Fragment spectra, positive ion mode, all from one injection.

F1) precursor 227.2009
69.071 [0.620] [C5H9+]
81.071 [0.273] [C6H9+]
83.086 [0.304] [C6H11+]
85.066 [0.218] [C5H9O+]
93.071 [0.144] [C7H9+]
95.086 [0.941] [C7H11+]
97.102 [0.138] [C7H13+]
98.985 [0.227]
99.081 [0.155] [C6H11O+]
107.086 [0.369] [C8H11+]
109.102 [0.945] [C8H13+]
121.102 [0.665] [C9H13+]
123.117 [0.440] [C9H15+]
135.117 [0.587]
149.133 [0.650] [C11H17+]
151.148 [1.000] [C11H19+]
153.128 [0.131] [C10H17O+]
191.180 [0.587] [C14H23+]
-> The ion is C14H27O2+. Estimated probability 1.00. Elutes at 962 s.

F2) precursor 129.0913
55.019 [0.096] [C3H3O+]
55.055 [0.647] [C4H7+]
57.035 [0.027]
59.050 [0.113] [C3H7O+]
67.055 [0.029]
69.071 [0.892] [C5H9+]
71.050 [0.283] [C4H7O+]
73.065 [0.099] [C4H9O+]
83.050 [0.186] [C5H7O+]
83.086 [1.000] [C6H11+]
84.045 [0.025]
87.081 [0.035]
93.071 [0.091] [C7H9+]
101.060 [0.086] [C5H9O2+]
111.045 [0.296]
111.081 [0.318] [C7H11O+]
111.118 [0.026]
129.091 [0.163] [precursor]
-> Likely formula C7H12O2 ([M+H]+, ion C7H13O2+). Estimated probability 0.90. Elutes at 965 s.

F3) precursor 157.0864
55.055 [0.387] [C4H7+]
57.071 [0.140] [C4H9+]
69.071 [1.000] [C5H9+]
81.071 [0.209] [C6H9+]
83.050 [0.168] [C5H7O+]
83.086 [0.346] [C6H11+]
93.071 [0.409] [C7H9+]
95.086 [0.250] [C7H11+]
97.066 [0.486] [C6H9O+]
97.102 [0.771]
100.989 [0.150]
111.081 [0.428] [C7H11O+]
111.117 [0.366]
115.965 [0.370]
121.102 [0.280]
139.076 [0.272] [C8H11O2+]
139.112 [0.474]
157.085 [0.154]
-> The ion is C8H13O3+. Estimated probability 0.99. Elutes at 968 s.

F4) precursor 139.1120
55.055 [0.309] [C4H7+]
69.071 [0.426] [C5H9+]
79.055 [0.249] [C6H7+]
81.071 [0.298] [C6H9+]
83.050 [0.730] [C5H7O+]
83.087 [0.294] [C6H11+]
91.055 [0.173] [C7H7+]
93.071 [0.878] [C7H9+]
95.050 [0.730] [C6H7O+]
95.086 [0.272] [C7H11+]
97.066 [0.673] [C6H9O+]
111.045 [0.178]
116.973 [0.284]
121.030 [0.353]
121.040 [0.414]
121.065 [0.401]
121.102 [0.787] [C9H13+]
139.112 [1.000] [precursor]
-> The ion is C9H15O+. Estimated probability 1.00. Elutes at 956 s.

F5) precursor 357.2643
81.071 [0.732] [C6H9+]
95.086 [0.824] [C7H11+]
107.086 [0.546] [C8H11+]
109.102 [0.633] [C8H13+]
121.102 [0.517] [C9H13+]
135.117 [1.000] [C10H15+]
147.117 [0.636] [C11H15+]
149.133 [0.800] [C11H17+]
161.133 [0.889] [C12H17+]
175.149 [0.802] [C13H19+]
189.164 [0.623] [C14H21+]
195.138 [0.611] [C12H19O2+]
201.165 [0.790]
215.180 [0.902]
221.154 [0.620]
247.170 [0.965]
275.201 [0.739] [C18H27O2+]
321.243 [0.519] [C20H33O3+]
-> The ion is C20H37O5+. Another ion of the same compound would help confirm this. Estimated probability 0.94. Elutes at 966 s.

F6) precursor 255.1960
57.071 [0.324] [C4H9+]
69.071 [0.330] [C5H9+]
81.071 [0.536] [C6H9+]
83.086 [0.363] [C6H11+]
95.086 [0.545] [C7H11+]
97.102 [0.253] [C7H13+]
99.081 [0.255] [C6H11O+]
107.086 [0.306] [C8H11+]
109.102 [0.520] [C8H13+]
121.102 [1.000] [C9H13+]
123.081 [0.302] [C8H11O+]
123.117 [0.435] [C9H15+]
135.117 [0.422] [C10H15+]
137.096 [0.242] [C9H13O+]
191.143 [0.258] [C13H19O+]
219.138 [0.460]
221.190 [0.510]
239.201 [0.341]
-> Likely formula C15H26O3 ([M+H]+, ion C15H27O3+). Estimated probability 0.90. Elutes at 969 s.

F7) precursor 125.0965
54.035 [0.230]
55.019 [0.076] [C3H3O+]
55.055 [0.281] [C4H7+]
69.034 [0.101] [C4H5O+]
69.071 [0.260] [C5H9+]
79.055 [0.511] [C6H7+]
81.034 [0.081] [C5H5O+]
81.071 [0.224] [C6H9+]
83.050 [0.376] [C5H7O+]
83.086 [0.096] [C6H11+]
89.977 [0.061]
97.029 [0.219]
97.065 [0.445] [C6H9O+]
97.102 [0.065] [C7H13+]
107.050 [0.068]
107.086 [0.388] [C8H11+]
119.030 [0.050]
125.097 [1.000] [precursor]
-> The ion is C8H13O+. Estimated probability 0.99. Elutes at 968 s.

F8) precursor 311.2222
57.071 [0.478] [C4H9+]
67.055 [0.404] [C5H7+]
69.071 [0.490] [C5H9+]
71.087 [0.373] [C5H11+]
81.071 [0.696] [C6H9+]
83.086 [0.377] [C6H11+]
93.071 [0.418] [C7H9+]
95.086 [0.923] [C7H11+]
97.065 [0.499] [C6H9O+]
107.086 [0.624] [C8H11+]
109.102 [1.000] [C8H13+]
119.086 [0.373] [C9H11+]
121.102 [0.738] [C9H13+]
123.081 [0.398] [C8H11O+]
125.096 [0.382] [C8H13O+]
133.102 [0.707] [C10H13+]
275.201 [0.798] [C18H27O2+]
293.212 [0.673] [C18H29O3+]
-> The ion is C18H31O4+. Class: Fatty Acyls. Estimated probability 1.00. Elutes at 963 s.

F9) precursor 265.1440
67.055 [0.375] [C5H7+]
69.071 [0.599] [C5H9+]
81.071 [0.644] [C6H9+]
93.071 [0.490] [C7H9+]
95.086 [1.000] [C7H11+]
97.065 [0.366] [C6H9O+]
101.061 [0.475] [C5H9O2+]
107.086 [0.456] [C8H11+]
109.065 [0.358] [C7H9O+]
109.102 [0.625] [C8H13+]
119.086 [0.438] [C9H11+]
121.102 [0.708] [C9H13+]
123.081 [0.412] [C8H11O+]
135.081 [0.398] [C9H11O+]
135.117 [0.419] [C10H15+]
139.076 [0.413] [C8H11O2+]
147.117 [0.427] [C11H15+]
175.075 [0.358] [C11H11O2+]
-> The ion is C15H21O4+. Estimated probability 1.00. Elutes at 956 s.

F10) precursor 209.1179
57.071 [0.132] [C4H9+]
81.071 [0.153] [C6H9+]
95.086 [0.117] [C7H11+]
107.086 [0.154] [C8H11+]
109.102 [0.278] [C8H13+]
121.102 [0.187] [C9H13+]
123.117 [0.140] [C9H15+]
131.086 [0.193] [C10H11+]
133.102 [0.116] [C10H13+]
135.117 [0.162] [C10H15+]
149.096 [0.182] [C10H13O+]
149.133 [0.128]
153.092 [0.202] [C9H13O2+]
167.107 [0.129] [C10H15O2+]
191.107 [1.000] [C12H15O2+]
191.143 [0.116]
191.180 [0.160]
209.118 [0.239] [precursor]
-> The ion is C12H17O3+. Estimated probability 1.00. Elutes at 966 s.

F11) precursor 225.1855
57.071 [0.358] [C4H9+]
69.071 [0.456] [C5H9+]
81.071 [0.581] [C6H9+]
83.086 [0.519] [C6H11+]
85.066 [0.432] [C5H9O+]
95.086 [0.859] [C7H11+]
97.102 [0.366] [C7H13+]
109.102 [1.000] [C8H13+]
117.980 [0.386]
123.081 [0.331] [C8H11O+]
123.117 [0.468] [C9H15+]
133.101 [0.345]
149.133 [0.731] [C11H17+]
169.087 [0.738]
189.165 [0.322] [C14H21+]
207.138 [0.554]
207.175 [0.342] [C14H23O+]
225.185 [0.341] [precursor]
-> The ion is C14H25O2+. Estimated probability 1.00. Elutes at 967 s.

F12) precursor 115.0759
53.003 [0.012]
55.055 [0.149] [C4H7+]
57.034 [0.036]
57.071 [0.035]
59.050 [0.104] [C3H7O+]
69.034 [0.030]
69.071 [1.000] [C5H9+]
70.066 [0.069]
71.050 [0.016]
71.086 [0.014]
73.029 [0.015]
73.066 [0.152] [C4H9O+]
75.027 [0.039]
79.055 [0.035]
93.037 [0.037]
97.029 [0.037]
97.065 [0.312] [C6H9O+]
115.076 [0.135] [precursor]
-> Likely formula C6H10O2 ([M+H]+, ion C6H11O2+). Class: Lactones. Estimated probability 0.99. Elutes at 959 s.

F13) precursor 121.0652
53.972 [0.038]
59.050 [0.044]
65.040 [0.049] [C5H5+]
79.055 [0.210] [C6H7+]
84.961 [0.082]
91.055 [0.354] [C7H7+]
93.071 [0.928] [C7H9+]
95.050 [0.330] [C6H7O+]
101.055 [0.047]
103.055 [0.103] [C8H7+]
104.110 [0.050]
105.046 [0.074]
105.070 [0.078]
121.065 [1.000] [precursor]
-> The ion is C8H9O+. Estimated probability 1.00. Elutes at 970 s.

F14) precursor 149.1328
59.050 [0.234]
69.071 [0.070] [C5H9+]
73.066 [0.336]
79.055 [0.166] [C6H7+]
81.071 [0.220] [C6H9+]
87.045 [0.061]
91.055 [0.073] [C7H7+]
93.071 [0.587] [C7H9+]
103.054 [0.062]
104.053 [0.055]
107.086 [0.552] [C8H11+]
108.905 [0.100]
121.029 [0.081]
121.066 [0.070]
121.102 [0.387] [C9H13+]
131.050 [0.164]
131.086 [0.072]
149.133 [1.000] [precursor]
-> The ion is C11H17+. Estimated probability 1.00. Elutes at 964 s.
Candidates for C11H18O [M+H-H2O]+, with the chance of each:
Nopol, CC1(C)C2CC=C(CCO)C1C2 8%
3-[(1S)-4-methylcyclohex-3-en-1-yl]but-2-en-1-ol, CC1=CCC(C(C)=CCO)CC1 5%
none of these 87%

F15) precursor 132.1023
59.050 [0.026]
69.071 [0.049] [C5H9+]
72.938 [0.017]
73.066 [0.029]
79.000 [0.024]
79.998 [0.025]
86.097 [1.000] [C5H12N+]
87.045 [0.013]
88.005 [0.410]
89.003 [0.294]
97.010 [0.135]
98.008 [0.089]
105.071 [0.064]
113.965 [0.015]
115.965 [0.091]
116.973 [0.020]
117.961 [0.024]
132.103 [0.018] [precursor]
-> Likely formula C6H13NO2 ([M+H]+, ion C6H14NO2+). Class: Carboxylic acids and derivatives. Estimated probability 0.99. Elutes at 957 s.
Candidates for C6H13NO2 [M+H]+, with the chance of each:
Leucine, CC(C)CC(N)C(=O)O 13%
Isoleucine, CCC(C)C(N)C(=O)O 6%
Norleucine, CCCCC(N)C(=O)O 4%
none of these 77%

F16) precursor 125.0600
54.035 [0.281]
55.055 [0.217] [C4H7+]
67.055 [0.084] [C5H7+]
69.034 [0.218] [C4H5O+]
69.071 [0.330] [C5H9+]
79.055 [0.535] [C6H7+]
81.035 [0.051] [C5H5O+]
81.071 [0.339] [C6H9+]
83.050 [0.402] [C5H7O+]
83.086 [0.099]
84.045 [0.091]
97.029 [0.069] [C5H5O2+]
97.065 [0.398] [C6H9O+]
107.050 [0.075] [C7H7O+]
107.086 [0.352]
125.060 [1.000] [precursor]
-> The ion is C7H9O2+. Estimated probability 1.00. Elutes at 969 s.

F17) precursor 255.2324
57.071 [0.412] [C4H9+]
69.071 [0.394] [C5H9+]
81.071 [0.727] [C6H9+]
83.086 [0.435] [C6H11+]
95.086 [0.633] [C7H11+]
97.102 [0.411] [C7H13+]
99.081 [0.344] [C6H11O+]
109.102 [0.578] [C8H13+]
121.102 [1.000] [C9H13+]
123.081 [0.301] [C8H11O+]
123.117 [0.510] [C9H15+]
135.117 [0.523] [C10H15+]
177.164 [0.305] [C13H21+]
191.144 [0.370]
219.139 [0.502]
221.190 [0.402] [C15H25O+]
237.186 [0.339]
239.201 [0.352] [C15H27O2+]
-> The ion is C16H31O2+. Estimated probability 1.00. Elutes at 969 s.

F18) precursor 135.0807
53.040 [0.029]
59.050 [0.161] [C3H7O+]
73.030 [0.099]
73.066 [0.851]
77.040 [0.032]
79.055 [0.222] [C6H7+]
89.060 [0.161]
91.055 [0.041] [C7H7+]
93.071 [0.123] [C7H9+]
95.050 [0.300] [C6H7O+]
105.046 [0.113]
105.071 [0.026]
107.050 [1.000] [C7H7O+]
107.086 [0.351] [C8H11+]
108.054 [0.021]
119.062 [0.025]
135.081 [0.392] [precursor]
-> The ion is C9H11O+. Estimated probability 1.00. Elutes at 969 s.

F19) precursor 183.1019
57.071 [0.321] [C4H9+]
69.071 [0.282] [C5H9+]
81.071 [0.459] [C6H9+]
83.087 [0.235] [C6H11+]
95.086 [0.758] [C7H11+]
105.034 [1.000] [C7H5O+]
107.087 [0.223] [C8H11+]
109.102 [0.620] [C8H13+]
113.964 [0.829]
119.087 [0.241] [C9H11+]
121.066 [0.244] [C8H9O+]
123.081 [0.807] [C8H11O+]
123.117 [0.540]
137.097 [0.304] [C9H13O+]
147.118 [0.249]
165.091 [0.362] [C10H13O2+]
165.128 [0.235]
183.103 [0.299] [precursor]
-> Likely formula C10H14O3 ([M+H]+, ion C10H15O3+). Estimated probability 0.97. Elutes at 965 s.

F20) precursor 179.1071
57.071 [0.158] [C4H9+]
59.050 [0.441] [C3H7O+]
81.071 [0.150] [C6H9+]
95.086 [0.531] [C7H11+]
105.071 [0.095] [C8H9+]
109.102 [0.135] [C8H13+]
117.980 [0.091]
119.086 [0.579] [C9H11+]
121.065 [0.141] [C8H9O+]
121.102 [0.596] [C9H13+]
123.081 [0.270] [C8H11O+]
133.101 [0.148] [C10H13+]
137.096 [0.308] [C9H13O+]
137.132 [0.102]
161.060 [0.132]
161.097 [0.479] [C11H13O+]
161.133 [0.257]
179.107 [1.000] [precursor]
-> The ion is C11H15O2+. Estimated probability 1.00. Elutes at 956 s.

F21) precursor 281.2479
57.071 [0.404] [C4H9+]
67.055 [0.253] [C5H7+]
69.071 [0.292] [C5H9+]
71.086 [0.396] [C5H11+]
81.071 [0.726] [C6H9+]
83.086 [0.321] [C6H11+]
85.102 [0.228] [C6H13+]
93.071 [0.292] [C7H9+]
95.086 [1.000] [C7H11+]
99.045 [0.454] [C5H7O2+]
107.086 [0.273] [C8H11+]
109.102 [0.601] [C8H13+]
121.102 [0.281] [C9H13+]
123.081 [0.214] [C8H11O+]
123.117 [0.236] [C9H15+]
133.101 [0.200] [C10H13+]
135.117 [0.251] [C10H15+]
147.117 [0.205] [C11H15+]
-> The ion is C18H33O2+. Estimated probability 1.00. Elutes at 965 s.
Candidates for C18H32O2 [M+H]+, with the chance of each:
octadec-9-ene-2,5-dione, CCCCCCCCC=CCCCC(=O)CCC(C)=O 6%
none of these 94%

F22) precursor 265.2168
69.071 [0.325] [C5H9+]
81.071 [0.616] [C6H9+]
93.071 [0.324] [C7H9+]
95.086 [1.000] [C7H11+]
101.060 [0.520] [C5H9O2+]
107.086 [0.461] [C8H11+]
109.065 [0.355] [C7H9O+]
109.102 [0.645] [C8H13+]
119.086 [0.351] [C9H11+]
121.102 [0.605] [C9H13+]
123.081 [0.428] [C8H11O+]
133.101 [0.348] [C10H13+]
135.117 [0.438] [C10H15+]
139.076 [0.331] [C8H11O2+]
149.133 [0.323] [C11H17+]
169.087 [0.451]
247.133 [0.354]
265.216 [0.517] [precursor]
-> The ion is C17H29O2+. Estimated probability 1.00. Elutes at 958 s.

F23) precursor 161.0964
55.055 [0.054] [C4H7+]
78.109 [0.037]
87.045 [0.065]
93.099 [0.040]
97.065 [0.089] [C6H9O+]
101.060 [0.154]
105.070 [0.093] [C8H9+]
115.076 [0.042]
117.980 [0.147]
119.086 [0.075] [C9H11+]
125.060 [0.141]
129.055 [0.094]
133.065 [0.498] [C9H9O+]
143.086 [0.036] [C11H11+]
161.096 [1.000] [precursor]
-> The ion is C11H13O+. Estimated probability 0.99. Elutes at 968 s.
Candidates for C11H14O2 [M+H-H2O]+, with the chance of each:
3-(4-ethylphenyl)propanoic Acid, CCc1ccc(CCC(=O)O)cc1 11%
Ethyl 3-phenylpropionate, CCOC(=O)CCc1ccccc1 4%
none of these 85%

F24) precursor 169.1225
67.055 [0.180] [C5H7+]
69.071 [0.147] [C5H9+]
71.050 [0.133] [C4H7O+]
81.071 [0.646] [C6H9+]
93.071 [0.281] [C7H9+]
95.086 [0.425] [C7H11+]
105.070 [0.159] [C8H9+]
107.086 [0.859] [C8H11+]
109.065 [1.000] [C7H9O+]
109.102 [0.702] [C8H13+]
111.045 [0.222] [C6H7O2+]
123.081 [0.427] [C8H11O+]
123.117 [0.348] [C9H15+]
127.076 [0.130] [C7H11O2+]
133.102 [0.329] [C10H13+]
151.076 [0.136]
151.112 [0.438] [C10H15O+]
169.123 [0.117] [precursor]
-> The ion is C10H17O2+. Estimated probability 1.00. Elutes at 966 s.

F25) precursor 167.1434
69.071 [0.203] [C5H9+]
79.055 [0.187] [C6H7+]
81.071 [0.335] [C6H9+]
93.071 [0.449] [C7H9+]
95.086 [0.349] [C7H11+]
97.066 [0.203] [C6H9O+]
107.086 [0.718] [C8H11+]
109.065 [0.253] [C7H9O+]
109.102 [0.190] [C8H13+]
121.065 [0.401]
121.084 [0.196]
121.102 [0.781] [C9H13+]
123.117 [0.572] [C9H15+]
125.097 [0.191] [C8H13O+]
149.045 [0.394]
149.097 [0.288]
149.133 [1.000] [C11H17+]
167.144 [0.694] [precursor]
-> The ion is C11H19O+. Estimated probability 1.00. Elutes at 964 s.

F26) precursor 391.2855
57.071 [0.083] [C4H9+]
71.086 [0.115] [C5H11+]
81.071 [0.069] [C6H9+]
95.086 [0.074] [C7H11+]
107.086 [0.071] [C8H11+]
145.101 [0.160] [C11H13+]
147.118 [0.098] [C11H15+]
149.024 [1.000] [C8H5O3+]
149.133 [0.069] [C11H17+]
159.117 [0.129] [C12H15+]
161.133 [0.076] [C12H17+]
167.034 [0.072] [C8H7O4+]
199.149 [0.066] [C15H19+]
309.258 [0.359] [C23H33+]
319.243 [0.067] [C24H31+]
337.254 [0.133] [C24H33O+]
355.264 [0.477] [C24H35O2+]
373.275 [0.074] [C24H37O3+]
-> The ion is C24H39O4+. Class: Steroids and steroid derivatives. Estimated probability 1.00. Elutes at 961 s.

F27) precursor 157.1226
55.055 [0.128] [C4H7+]
57.071 [0.098] [C4H9+]
59.050 [0.112] [C3H7O+]
69.034 [0.030]
69.071 [0.402] [C5H9+]
81.071 [0.045] [C6H9+]
83.050 [0.051] [C5H7O+]
83.086 [0.039]
93.071 [0.054] [C7H9+]
95.086 [0.048] [C7H11+]
97.065 [0.131] [C6H9O+]
97.102 [1.000] [C7H13+]
101.060 [0.043] [C5H9O2+]
111.081 [0.031]
111.117 [0.275] [C8H15+]
121.102 [0.079] [C9H13+]
139.112 [0.189] [C9H15O+]
157.123 [0.090] [precursor]
-> The ion is C9H17O2+. Estimated probability 1.00. Elutes at 958 s.

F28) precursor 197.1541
57.071 [0.107] [C4H9+]
81.071 [0.099] [C6H9+]
83.086 [0.115] [C6H11+]
95.086 [0.341] [C7H11+]
97.066 [0.090] [C6H9O+]
98.985 [0.094]
105.070 [0.079] [C8H9+]
109.102 [0.214] [C8H13+]
119.086 [0.108] [C9H11+]
121.102 [1.000] [C9H13+]
123.081 [0.694] [C8H11O+]
123.117 [0.085] [C9H15+]
137.096 [0.160] [C9H13O+]
137.133 [0.091] [C10H17+]
139.112 [0.243] [C9H15O+]
161.133 [0.079] [C12H17+]
179.108 [0.093]
197.155 [0.090] [precursor]
-> Likely formula C12H20O2 ([M+H]+, ion C12H21O2+). Estimated probability 0.75. Elutes at 961 s.

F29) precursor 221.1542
57.071 [0.662] [C4H9+]
67.055 [0.362] [C5H7+]
81.071 [0.758] [C6H9+]
95.086 [0.578] [C7H11+]
107.086 [0.373] [C8H11+]
109.102 [0.500] [C8H13+]
111.081 [0.531] [C7H11O+]
119.086 [0.468] [C9H11+]
121.102 [1.000] [C9H13+]
124.076 [0.879]
135.117 [0.313] [C10H15+]
137.096 [0.458] [C9H13O+]
161.133 [0.425] [C12H17+]
165.091 [0.848] [C10H13O2+]
175.149 [0.555] [C13H19+]
193.159 [0.744] [C13H21O+]
203.181 [0.534]
221.153 [0.750] [precursor]
-> The ion is C14H21O2+. Estimated probability 1.00. Elutes at 970 s.

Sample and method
Sample origin: Mus musculus
MS platform: Q-Exactive
Study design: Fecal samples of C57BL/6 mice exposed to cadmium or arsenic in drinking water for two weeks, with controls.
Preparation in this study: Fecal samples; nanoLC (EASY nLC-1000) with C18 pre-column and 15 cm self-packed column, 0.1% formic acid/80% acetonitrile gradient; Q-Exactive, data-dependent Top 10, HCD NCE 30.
Strain: C57BL/6
Time: 2 weeks exposure
Material: feces
Method: nanoLC Q-Exactive positive DDA
Medium: drinking water
Title: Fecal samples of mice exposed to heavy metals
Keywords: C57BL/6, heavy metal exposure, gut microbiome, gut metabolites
